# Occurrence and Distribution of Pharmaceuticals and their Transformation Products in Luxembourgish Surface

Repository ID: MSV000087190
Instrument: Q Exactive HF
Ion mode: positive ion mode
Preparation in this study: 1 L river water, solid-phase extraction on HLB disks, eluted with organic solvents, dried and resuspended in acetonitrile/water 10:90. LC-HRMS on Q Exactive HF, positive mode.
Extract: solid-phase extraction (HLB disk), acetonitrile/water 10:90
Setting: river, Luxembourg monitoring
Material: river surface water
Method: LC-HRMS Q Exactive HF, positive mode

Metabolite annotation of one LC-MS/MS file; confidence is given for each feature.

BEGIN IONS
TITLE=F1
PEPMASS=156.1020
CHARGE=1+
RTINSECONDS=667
58.0654 6 C3H8N+
69.0700 6 C5H9+
94.0653 13 C6H8N+
95.0857 6 C7H11+
96.0446 3 C5H6NO+
96.0809 3 C6H10N+
97.0650 5 C6H9O+
110.0602 7 C6H8NO+
110.0966 6 C7H12N+
111.0807 3 C7H11O+
124.0758 2 C7H10NO+
126.0915 11 C7H12NO+
128.1072 5 C7H14NO+
138.0374 15
138.0915 24 C8H12NO+
139.0450 2
139.0756 4 C8H11O2+
156.1021 100 C8H14NO2+ (precursor)
END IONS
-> The ion is C8H14NO2+. (p = 0.99)

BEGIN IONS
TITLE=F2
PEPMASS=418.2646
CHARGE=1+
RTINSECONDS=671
57.0338 14 C3H5O+
59.0494 3
87.0443 5 C4H7O2+
89.0599 100 C4H9O2+
99.0443 2
101.0599 35 C5H9O2+
107.0705 3
119.0705 1
133.0862 58 C6H13O3+
145.0862 38 C7H13O3+
151.0968 7 C6H15O4+
163.0967 3
177.1125 4
189.1124 2
195.1230 4
207.1231 4 C9H19O5+
251.1491 2
401.2387 1
END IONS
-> Ion C17H40NO10+, likely [M+NH4]+ of C17H36O10; structure open. Likely class: Glycerolipids. (p = 0.98).
Possible structures for C17H36O10 [M+NH4]+ (probability): OCCOCCOCCOCCOCCOCC(O)COCCOCCO (in silico) 8%; OCCOCCOCCOCCOCC(O)COCCOCCOCCO (in silico) 7%; something else 85%

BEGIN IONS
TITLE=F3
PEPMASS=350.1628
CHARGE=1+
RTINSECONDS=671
69.0702 2
72.0810 2
84.0809 2
86.0964 1
104.0708 2
116.0708 4
126.1279 2
128.1436 18 C8H18N+
164.0265 2
172.1335 26 C9H18NO2+
179.0374 7 C9H8ClN2+
191.0373 2
247.0999 100 C14H16ClN2+
292.1577 9 C16H23ClN3+
306.1729 2
332.1859 2
350.1631 77 C18H25ClN3O2+ (precursor)
END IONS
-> Ion C18H25ClN3O2+, likely [M+H]+ of C18H24ClN3O2; structure open. Likely class: Quinolines and derivatives. (p = 0.99).
Possible structures for C18H24ClN3O2 [M+H]+ (probability): CCN(CCCC(C)Nc1ccnc2cc(Cl)ccc12)CC(=O)O (in silico) 19%; something else 81%

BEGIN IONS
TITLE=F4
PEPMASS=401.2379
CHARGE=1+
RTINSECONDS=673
57.0337 11 C3H5O+
59.0493 3
83.0491 1
87.0441 6 C4H7O2+
89.0597 100 C4H9O2+
99.0441 1
101.0598 24 C5H9O2+
107.0703 3
133.0859 53 C6H13O3+
145.0859 19 C7H13O3+
151.0965 3
163.0964 1
177.1122 1
207.1226 1
END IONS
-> Ion C17H37O10+, likely [M+H]+ of C17H36O10; structure open. (p = 1.00).
Possible structures for C17H36O10 [M+H]+ (probability): OCCOCCOCCOCCOCC(O)COCCOCCOCCO (in silico) 8%; OCCOCCOCCOCCOCC(CO)OCCOCCOCCO (in silico) 3%; something else 89%

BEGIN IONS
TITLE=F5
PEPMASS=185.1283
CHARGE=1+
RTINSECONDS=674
55.0545 5 C4H7+
60.0446 2
83.0856 21 C6H11+
126.0915 100 C7H12NO+
140.1072 2
168.1021 8 C9H14NO2+
185.1286 37 C9H17N2O2+ (precursor)
END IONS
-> The ion is C9H17N2O2+. (p = 0.94)

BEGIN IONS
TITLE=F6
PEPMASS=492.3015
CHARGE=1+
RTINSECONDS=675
57.0337 21 C3H5O+
59.0494 8 C3H7O+
75.0441 3
81.0336 2
87.0442 9 C4H7O2+
89.0598 84 C4H9O2+
99.0442 12 C5H7O2+
101.0599 100 C5H9O2+
107.0704 9 C4H11O3+
119.0704 9 C5H11O3+
133.0861 39 C6H13O3+
145.0861 53 C7H13O3+
151.0965 5 C6H15O4+
163.0966 24 C7H15O4+
177.1121 2
207.1229 9 C9H19O5+
251.1486 3
269.1592 4
END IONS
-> Ion C20H46NO12+, likely [M+NH4]+ of C20H42O12; structure open. (p = 0.99).
Possible structures for C20H42O12 [M+NH4]+ (probability): OCCOCCOCCOCC(O)COCCOCC(O)COCCOCCOCCO (in silico) 14%; something else 86%

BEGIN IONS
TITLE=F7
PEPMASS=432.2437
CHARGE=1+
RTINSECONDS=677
57.0337 3
73.0648 1
87.0442 6 C4H7O2+
89.0598 100 C4H9O2+
99.0442 3
101.0599 7 C5H9O2+
103.0391 15 C4H7O3+
107.0704 2
119.0704 1
131.0705 2
133.0860 59 C6H13O3+
145.0860 9 C7H13O3+
147.0653 2
151.0968 1
163.0965 1
177.1123 8 C8H17O4+
END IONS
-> Ion C17H38NO11+, likely [M+NH4]+ of C17H34O11; structure open. (p = 0.96)

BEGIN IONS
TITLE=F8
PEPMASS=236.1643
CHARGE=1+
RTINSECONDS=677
86.0965 100 C5H12N+
87.0441 1
87.0999 52
119.0857 2
150.1280 2
218.0814 2
218.1177 2
218.1546 1
236.1649 11 C14H22NO2+ (precursor)
END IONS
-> Ion C14H22NO2+, likely [M+H]+ of C14H21NO2; structure open. (p = 0.95).
Possible structures for C14H21NO2 [M+H]+ (probability): 3-(diethylamino)-1-(4-methoxyphenyl)propan-1-one, CCN(CC)CCC(=O)c1ccc(OC)cc1 17%; something else 83%

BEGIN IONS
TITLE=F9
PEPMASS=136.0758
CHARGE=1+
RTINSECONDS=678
81.0700 1
91.0544 100 C7H7+
93.0700 2
94.0652 3
105.0337 1
108.0445 2
108.0810 6 C7H10N+
109.0107 1
118.0653 3
119.0494 1
119.0606 2
136.0759 63 C8H10NO+ (precursor)
END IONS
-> The ion is C8H10NO+. Likely class: Benzene and substituted derivatives. (p = 1.00)

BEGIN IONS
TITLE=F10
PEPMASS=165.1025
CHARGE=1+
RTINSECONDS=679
70.0652 4 C4H8N+
90.9479 7
104.9635 23
109.1014 6 C8H13+
119.0191 7
119.0857 10
122.9741 11
123.0806 11 C8H11O+
124.0759 78 C7H10NO+
125.0837 26
132.9582 4
134.9562 5
137.0963 9
138.0915 10 C8H12NO+
147.0807 12
150.9512 6
150.9689 8
165.1024 100 C9H13N2O+ (precursor)
END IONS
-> The ion is C9H13N2O+. (p = 0.99)

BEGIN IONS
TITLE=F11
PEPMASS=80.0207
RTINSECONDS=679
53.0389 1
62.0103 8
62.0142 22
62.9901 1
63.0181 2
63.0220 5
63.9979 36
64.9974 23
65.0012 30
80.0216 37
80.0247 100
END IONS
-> Not annotated.

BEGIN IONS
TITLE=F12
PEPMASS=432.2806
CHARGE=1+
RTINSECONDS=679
57.0338 2
87.0442 6 C4H7O2+
89.0598 100 C4H9O2+
99.0442 3
101.0599 6 C5H9O2+
103.0391 16 C4H7O3+
107.0704 2
119.0704 1
131.0705 2
133.0861 59 C6H13O3+
145.0861 8 C7H13O3+
147.0653 2
163.0966 1
177.1123 8 C8H17O4+
END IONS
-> [M+NH4]+ of C18H38O10: Nonaethylene glycol, OCCOCCOCCOCCOCCOCCOCCOCCOCCO, or an isomer much like it. Likely class: Organooxygen compounds. (p = 0.91).
Possible structures for C18H38O10 [M+NH4]+ (probability): Nonaethylene glycol, OCCOCCOCCOCCOCCOCCOCCOCCOCCO 42%; something else 58%

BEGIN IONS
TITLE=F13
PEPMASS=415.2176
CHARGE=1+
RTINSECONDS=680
57.0338 6 C3H5O+
59.0494 2
87.0442 9 C4H7O2+
89.0599 100 C4H9O2+
99.0442 6 C5H7O2+
101.0599 14 C5H9O2+
103.0391 42 C4H7O3+
103.0754 1
107.0704 3
119.0705 2
131.0705 2
133.0861 44 C6H13O3+
145.0861 10 C7H13O3+
147.0654 4 C6H11O4+
163.0965 2
177.1124 3
END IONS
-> Ion C17H35O11+, likely [M+H]+ of C17H34O11; structure open. Likely class: Glycerolipids. (p = 0.99)

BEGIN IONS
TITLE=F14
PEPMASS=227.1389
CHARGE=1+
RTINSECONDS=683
61.0286 1
86.0602 3 C4H8NO+
86.0966 4 C5H12N+
137.1074 3 C8H13N2+
149.1075 24 C9H13N2+
153.1387 2 C9H17N2+
161.1073 1
163.1231 7 C10H15N2+
165.1024 2 C9H13N2O+
167.0040 2
179.1181 4 C10H15N2O+
181.1336 2 C10H17N2O+
185.0959 3
191.1181 43 C11H15N2O+
199.1116 3
209.1286 33 C11H17N2O2+
213.0871 1
227.1390 100 C11H19N2O3+ (precursor)
END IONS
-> Ion C11H19N2O3+, likely [M+H]+ of C11H18N2O3; structure open. Likely class: Diazines. (p = 0.96).
Possible structures for C11H18N2O3 [M+H]+ (probability): Cc1nc(C)c(CC(O)C(O)CO)nc1C (in silico) 12%; something else 88%

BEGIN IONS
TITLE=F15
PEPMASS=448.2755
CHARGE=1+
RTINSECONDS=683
57.0338 8 C3H5O+
59.0494 4 C3H7O+
73.0285 6 C3H5O2+
81.0337 13 C5H5O+
87.0442 100 C4H7O2+
89.0599 78 C4H9O2+
99.0443 39 C5H7O2+
101.0599 30 C5H9O2+
103.0390 7 C4H7O3+
113.0599 10 C6H9O2+
125.0599 18 C7H9O2+
131.0705 28 C6H11O3+
133.0861 46 C6H13O3+
143.0703 5 C7H11O3+
145.0862 35 C7H13O3+
175.0966 20 C8H15O4+
177.1125 5 C8H17O4+
187.0970 4 C9H15O4+
END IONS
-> Ion C18H42NO11+, likely [M+NH4]+ of C18H38O11; structure open. (p = 0.96)

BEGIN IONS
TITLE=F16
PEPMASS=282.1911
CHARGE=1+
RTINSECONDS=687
72.0810 6
73.0649 1
87.0442 3
89.0599 100 C4H9O2+
107.0704 2
133.0862 45 C6H13O3+
175.0971 1
177.1125 27 C8H17O4+
211.0868 4
264.1236 1
264.1968 1
265.1652 4
282.1910 9 C12H28NO6+ (precursor)
END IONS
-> The ion is C12H28NO6+. Likely class: Organooxygen compounds. (p = 1.00)

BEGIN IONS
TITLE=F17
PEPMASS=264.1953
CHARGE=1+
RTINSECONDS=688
58.0654 6 C3H8N+
91.0544 39 C7H7+
172.1333 28 C9H18NO2+
246.1116 1
246.1480 1
264.1958 100 C16H26NO2+ (precursor)
END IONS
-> Ion C16H26NO2+, likely [M]+ of C16H26NO2; structure open. (p = 0.93).
Possible structures (probability): COC(=O)CCCCC[N+](C)(C)Cc1ccccc1 as [M]+ (in silico) 21%; methyl 6-[benzyl(ethyl)amino]hexanoate, CCN(CCCCCC(=O)OC)Cc1ccccc1 as [M+H]+ 9%; something else 70%

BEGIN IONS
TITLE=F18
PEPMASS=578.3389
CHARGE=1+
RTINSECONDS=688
69.0336 6 C4H5O+
73.0285 20 C3H5O2+
81.0337 6 C5H5O+
83.0493 10 C5H7O+
87.0442 28 C4H7O2+
89.0599 100 C4H9O2+
95.0493 21 C6H7O+
99.0443 12 C5H7O2+
107.0704 6 C4H11O3+
111.0443 54 C6H7O2+
113.0600 9 C6H9O2+
131.0705 11 C6H11O3+
133.0861 74 C6H13O3+
137.0599 16 C8H9O2+
151.0966 8 C6H15O4+
155.0704 43 C8H11O3+
199.0967 44 C10H15O4+
243.1229 18 C12H19O5+
END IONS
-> Ion C24H52NO14+, likely [M+NH4]+ of C24H48O14; structure open. Likely class: Organooxygen compounds. (p = 0.95)

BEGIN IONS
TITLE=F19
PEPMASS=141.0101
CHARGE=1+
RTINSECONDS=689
53.0389 8 C4H5+
77.0387 5 C6H5+
95.0493 46
95.0857 2
103.0545 2
105.0450 16
113.0154 100 C6H6Cl+
141.0104 62 C7H6ClO+ (precursor)
END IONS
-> Ion C7H6ClO+, likely [M+H]+ of C7H5ClO; structure open. Likely class: Benzene and substituted derivatives. (p = 0.99).
Possible structures for C7H5ClO [M+H]+ (probability): 4-Chlorobenzaldehyde, O=Cc1ccc(Cl)cc1 41%; 2-Chlorobenzaldehyde, O=Cc1ccccc1Cl 13%; 3-chlorobenzaldehyde, O=Cc1cccc(Cl)c1 10%; something else 36%

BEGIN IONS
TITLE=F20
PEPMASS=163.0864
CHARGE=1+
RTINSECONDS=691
79.0544 4
84.9598 11
91.0544 3
93.0701 4
105.0336 3
107.0857 7 C8H11+
117.0699 3
121.0650 4 C8H9O+
121.1013 4
133.0286 8
135.0442 9
135.0806 9
135.1169 3
145.0651 2
145.1015 5
146.0243 3
146.0602 100 C9H8NO+
163.0867 27 C9H11N2O+ (precursor)
END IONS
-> Ion C9H11N2O+, likely [M+H]+ of C9H10N2O; structure open. (p = 0.96)
